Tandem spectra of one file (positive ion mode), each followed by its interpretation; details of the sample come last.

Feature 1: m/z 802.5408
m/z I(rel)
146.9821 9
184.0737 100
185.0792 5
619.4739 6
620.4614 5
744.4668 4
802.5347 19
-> Ion formula C44H78NNaO8P+; adduct and structure open. Class: Glycerophospholipids. Confidence 0.94. Retention 10.6 min.
Peak formulas, by exact mass: 802.5347: precursor; 146.9821: C2H5NaO4P+

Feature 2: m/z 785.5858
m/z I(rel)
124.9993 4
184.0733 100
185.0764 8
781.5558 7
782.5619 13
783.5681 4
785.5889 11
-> Unknown. Retention 10.6 min.

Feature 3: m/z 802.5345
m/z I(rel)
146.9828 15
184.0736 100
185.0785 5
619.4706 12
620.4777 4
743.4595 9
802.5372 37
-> Ion formula C44H78NNaO8P+; adduct and structure open. Confidence 0.94. Retention 10.7 min.
Peak formulas, by exact mass: 802.5372: precursor; 743.4595: C41H69NaO8P+

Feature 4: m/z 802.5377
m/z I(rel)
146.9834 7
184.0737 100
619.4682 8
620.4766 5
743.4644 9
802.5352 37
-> Ion formula C44H78NNaO8P+; adduct and structure open. Class: Glycerophospholipids. Confidence 0.94. Retention 10.7 min.
Peak formulas, by exact mass: 802.5352: precursor; 743.4644: C41H69NaO8P+; 146.9834: C4H4O4P+

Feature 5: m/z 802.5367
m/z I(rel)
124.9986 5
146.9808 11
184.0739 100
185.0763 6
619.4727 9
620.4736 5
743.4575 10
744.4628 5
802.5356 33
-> Ion formula C44H78NNaO8P+; adduct and structure open. Class: Glycerophospholipids. Confidence 0.94. Retention 10.7 min.
Peak formulas, by exact mass: 802.5356: precursor; 743.4575: C41H69NaO8P+; 620.4736: C35H68NNaO4P+; 146.9808: C2H5NaO4P+

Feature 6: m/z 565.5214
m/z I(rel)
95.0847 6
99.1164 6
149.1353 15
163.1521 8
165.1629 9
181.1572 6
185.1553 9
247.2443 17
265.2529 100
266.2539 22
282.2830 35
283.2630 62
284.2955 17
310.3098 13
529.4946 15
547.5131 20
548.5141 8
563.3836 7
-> Ion formula C36H69O4+; adduct and structure open. Class: Fatty Acyls. Confidence 0.98. Retention 10.8 min.
Peak formulas, by exact mass: 529.4946: C36H65O2+; 283.2630: C18H35O2+; 265.2529: C18H33O+; 181.1572: C12H21O+; 165.1629: C12H21+; 99.1164: C7H15+; 95.0847: C7H11+

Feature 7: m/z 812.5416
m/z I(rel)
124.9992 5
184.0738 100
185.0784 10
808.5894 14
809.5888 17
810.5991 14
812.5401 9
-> Unknown. Retention 10.8 min.

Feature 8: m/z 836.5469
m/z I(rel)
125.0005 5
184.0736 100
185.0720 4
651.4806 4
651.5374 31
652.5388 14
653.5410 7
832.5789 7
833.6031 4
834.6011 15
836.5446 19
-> Level 3: PS 40:6 | C46H78NO10P | [M+H]+. Retention 11.1 min.

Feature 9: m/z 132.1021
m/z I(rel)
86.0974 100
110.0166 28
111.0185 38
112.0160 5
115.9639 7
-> Ion C6H14NO2+, likely [M+H]+ of C6H13NO2; structure open. Class: Carboxylic acids and derivatives. Confidence 0.98. Retention 11.1 min.
Peak formulas, by exact mass: 86.0974: C5H12N+
Structure candidates for C6H13NO2 [M+H]+, most likely first: Isoleucine, CCC(C)C(N)C(=O)O 27%; Leucine, CC(C)CC(N)C(=O)O 5%; other 68%

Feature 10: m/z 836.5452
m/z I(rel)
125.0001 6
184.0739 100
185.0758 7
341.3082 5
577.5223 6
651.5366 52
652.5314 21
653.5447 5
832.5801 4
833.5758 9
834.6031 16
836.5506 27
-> PS 40:6, C46H78NO10P, [M+H]+; phosphatidylserine by its class-specific fragments. Retention 11.2 min.

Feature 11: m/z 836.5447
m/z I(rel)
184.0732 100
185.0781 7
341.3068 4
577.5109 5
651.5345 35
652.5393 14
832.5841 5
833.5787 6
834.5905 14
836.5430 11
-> PS 40:6, C46H78NO10P, [M+H]+; phosphatidylserine by its class-specific fragments. Retention 11.2 min.
Peak formulas, by exact mass: 836.5430: precursor; 341.3068: C21H41O3+

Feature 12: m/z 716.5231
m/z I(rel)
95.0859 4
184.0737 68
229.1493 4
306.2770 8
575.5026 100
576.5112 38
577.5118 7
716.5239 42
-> Ion formula C39H75NO8P+; adduct and structure open. Class: Glycerophospholipids. Confidence 1.00. Retention 11.3 min.
Peak formulas, by exact mass: 716.5239: precursor; 576.5112: C33H71NO4P+; 575.5026: C37H67O4+; 306.2770: C20H36NO+; 184.0737: C5H15NO4P+; 95.0859: C7H11+

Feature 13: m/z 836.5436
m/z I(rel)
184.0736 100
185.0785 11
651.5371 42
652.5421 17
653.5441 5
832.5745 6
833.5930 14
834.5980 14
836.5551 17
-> Fragments are those of a phosphatidylserine. Mass fits PS 40:6, C46H78NO10P, as [M+H]+. Retention 11.3 min.

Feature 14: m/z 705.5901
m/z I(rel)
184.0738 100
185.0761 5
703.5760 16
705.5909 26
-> Fragments are those of a sphingomyelin. Mass fits SM 34:0;O2, C39H81N2O6P, as [M+H]+. Retention 11.4 min.
Peak formulas, by exact mass: 705.5909: precursor; 184.0738: C5H15NO4P+

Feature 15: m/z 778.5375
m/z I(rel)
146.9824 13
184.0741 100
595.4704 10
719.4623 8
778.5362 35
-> [M+H]+ of PC 36:6, C44H76NO8P. Confidence 0.99. Retention 11.5 min.
Peak formulas, by exact mass: 778.5362: precursor; 719.4623: C41H68O8P+

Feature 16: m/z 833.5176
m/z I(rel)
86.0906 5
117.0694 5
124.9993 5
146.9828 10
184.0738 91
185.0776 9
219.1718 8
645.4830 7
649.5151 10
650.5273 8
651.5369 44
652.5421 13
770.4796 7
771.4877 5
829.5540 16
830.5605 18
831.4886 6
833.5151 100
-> Unknown. Retention 11.5 min.

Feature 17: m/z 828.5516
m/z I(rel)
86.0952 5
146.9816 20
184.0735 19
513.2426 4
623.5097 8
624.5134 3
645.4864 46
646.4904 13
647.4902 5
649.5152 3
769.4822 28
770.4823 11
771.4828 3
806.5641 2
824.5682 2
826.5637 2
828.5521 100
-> Ion formula C46H80NNaO8P+; adduct and structure open. Confidence 0.98. Retention 11.6 min.
Peak formulas, by exact mass: 828.5521: precursor; 769.4822: C43H71NaO8P+; 146.9816: C2H5NaO4P+; 86.0952: C5H12N+

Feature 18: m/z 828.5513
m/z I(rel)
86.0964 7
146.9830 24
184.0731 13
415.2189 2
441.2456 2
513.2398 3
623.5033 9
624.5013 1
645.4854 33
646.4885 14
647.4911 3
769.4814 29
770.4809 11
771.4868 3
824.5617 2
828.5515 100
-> Ion formula C46H80NNaO8P+; adduct and structure open. Class: Glycerophospholipids. Confidence 0.98. Retention 11.6 min.
Peak formulas, by exact mass: 828.5515: precursor; 769.4814: C43H71NaO8P+; 513.2398: C27H39NaO6P+; 86.0964: C5H12N+

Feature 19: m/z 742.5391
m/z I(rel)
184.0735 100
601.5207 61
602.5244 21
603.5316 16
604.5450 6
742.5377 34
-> Ion formula C41H77NO8P+; adduct and structure open. Class: Glycerophospholipids. Confidence 0.99. Retention 11.6 min.
Peak formulas, by exact mass: 742.5377: precursor; 603.5316: C39H71O4+; 601.5207: C39H69O4+; 184.0735: C5H15NO4P+

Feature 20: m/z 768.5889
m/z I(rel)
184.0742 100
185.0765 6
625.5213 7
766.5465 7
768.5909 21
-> [M+H]+ of PC O-36:4, C44H82NO7P. Confidence 0.92. Retention 11.6 min.

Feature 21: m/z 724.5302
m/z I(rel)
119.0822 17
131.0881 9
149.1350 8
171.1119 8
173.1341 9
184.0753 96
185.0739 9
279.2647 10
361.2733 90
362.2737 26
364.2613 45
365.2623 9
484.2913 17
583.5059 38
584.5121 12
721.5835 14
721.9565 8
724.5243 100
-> Ion formula C41H75NO7P+; adduct and structure open. Confidence 1.00. Retention 11.6 min.
Peak formulas, by exact mass: 724.5243: precursor; 583.5059: C39H67O3+; 361.2733: C23H37O3+; 184.0753: C12H10NO+

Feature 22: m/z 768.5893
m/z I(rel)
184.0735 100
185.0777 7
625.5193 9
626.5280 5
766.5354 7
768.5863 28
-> Lipid: PC O-36:4 (C44H82NO7P, [M+H]+). Retention 11.7 min.
Peak formulas, by exact mass: 768.5863: precursor; 626.5280: C37H73NO4P+; 184.0735: C5H15NO4P+

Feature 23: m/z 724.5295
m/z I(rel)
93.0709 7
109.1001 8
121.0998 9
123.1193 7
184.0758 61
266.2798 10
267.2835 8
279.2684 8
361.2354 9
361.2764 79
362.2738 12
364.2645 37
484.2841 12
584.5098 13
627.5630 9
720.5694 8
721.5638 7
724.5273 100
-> Ion formula C41H75NO7P+; adduct and structure open. Class: Glycerophospholipids. Confidence 1.00. Retention 11.7 min.
Peak formulas, by exact mass: 724.5273: precursor; 484.2841: C25H43NO6P+; 364.2645: C25H34NO+; 361.2354: C22H33O4+; 279.2684: C19H35O+; 184.0758: C12H10NO+; 121.0998: C9H13+; 109.1001: C8H13+; 93.0709: C7H9+

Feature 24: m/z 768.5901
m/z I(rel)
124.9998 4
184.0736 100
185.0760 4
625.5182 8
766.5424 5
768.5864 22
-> Level 3: PC O-36:4 | C44H82NO7P | [M+H]+. Retention 11.7 min.
Peak formulas, by exact mass: 768.5864: precursor; 184.0736: C5H15NO4P+; 124.9998: C2H6O4P+

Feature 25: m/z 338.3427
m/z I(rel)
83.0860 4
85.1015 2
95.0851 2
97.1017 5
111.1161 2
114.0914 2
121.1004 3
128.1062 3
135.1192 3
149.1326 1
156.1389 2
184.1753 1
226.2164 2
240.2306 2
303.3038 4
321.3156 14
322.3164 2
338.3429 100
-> Ion C22H44NO+, likely [M+H]+ of C22H43NO; structure open. Confidence 0.95. Retention 11.7 min.
Peak formulas, by exact mass: 338.3429: precursor; 321.3156: C22H41O+; 303.3038: C22H39+; 240.2306: C15H30NO+; 226.2164: C14H28NO+; 156.1389: C9H18NO+; 149.1326: C11H17+; 128.1062: C7H14NO+; 121.1004: C9H13+; 114.0914: C6H12NO+; 111.1161: C8H15+; 97.1017: C7H13+; 95.0851: C7H11+; 85.1015: C6H13+; 83.0860: C6H11+

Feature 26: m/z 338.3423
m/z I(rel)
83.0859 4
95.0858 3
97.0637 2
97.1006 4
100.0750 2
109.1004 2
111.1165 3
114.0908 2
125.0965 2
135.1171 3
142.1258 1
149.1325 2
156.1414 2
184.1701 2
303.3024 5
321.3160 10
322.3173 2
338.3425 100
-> Ion C22H44NO+, likely [M+H]+ of C22H43NO; structure open. Class: Fatty Acyls. Confidence 0.98. Retention 11.7 min.
Peak formulas, by exact mass: 338.3425: precursor; 321.3160: C22H41O+; 303.3024: C22H39+; 184.1701: C11H22NO+; 149.1325: C11H17+; 135.1171: C10H15+; 125.0965: C8H13O+; 114.0908: C6H12NO+; 111.1165: C8H15+; 109.1004: C8H13+; 100.0750: C5H10NO+; 97.1006: C7H13+; 97.0637: C6H9O+; 95.0858: C7H11+; 83.0859: C6H11+

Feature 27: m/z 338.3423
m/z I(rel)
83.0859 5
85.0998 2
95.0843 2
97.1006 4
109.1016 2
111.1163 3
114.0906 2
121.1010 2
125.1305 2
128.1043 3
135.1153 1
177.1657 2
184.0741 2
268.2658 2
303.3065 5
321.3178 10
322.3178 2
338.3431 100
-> Ion C22H44NO+, likely [M+H]+ of C22H43NO; structure open. Class: Fatty Acyls. Confidence 0.96. Retention 11.8 min.
Peak formulas, by exact mass: 338.3431: precursor; 321.3178: C22H41O+; 303.3065: C22H39+; 135.1153: C10H15+; 121.1010: C9H13+; 114.0906: C6H12NO+; 111.1163: C8H15+; 109.1016: C8H13+; 97.1006: C7H13+; 95.0843: C7H11+; 85.0998: C6H13+; 83.0859: C6H11+

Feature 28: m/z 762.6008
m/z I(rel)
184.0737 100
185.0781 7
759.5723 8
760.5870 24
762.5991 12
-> Level 3: PC 34:0 | C42H84NO8P | [M+H]+. Retention 11.8 min.
Peak formulas, by exact mass: 762.5991: precursor; 184.0737: C5H15NO4P+

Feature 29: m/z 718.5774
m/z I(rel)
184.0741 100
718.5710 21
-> Lipid: PC O-32:1 (C40H80NO7P, [M+H]+). Retention 12.0 min.

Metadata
Sample origin: Mus musculus
Mass spectrometer: Bruker impact HD (Q-TOF)
This injection: time: embryonic day 17.5; material: fetal liver
Data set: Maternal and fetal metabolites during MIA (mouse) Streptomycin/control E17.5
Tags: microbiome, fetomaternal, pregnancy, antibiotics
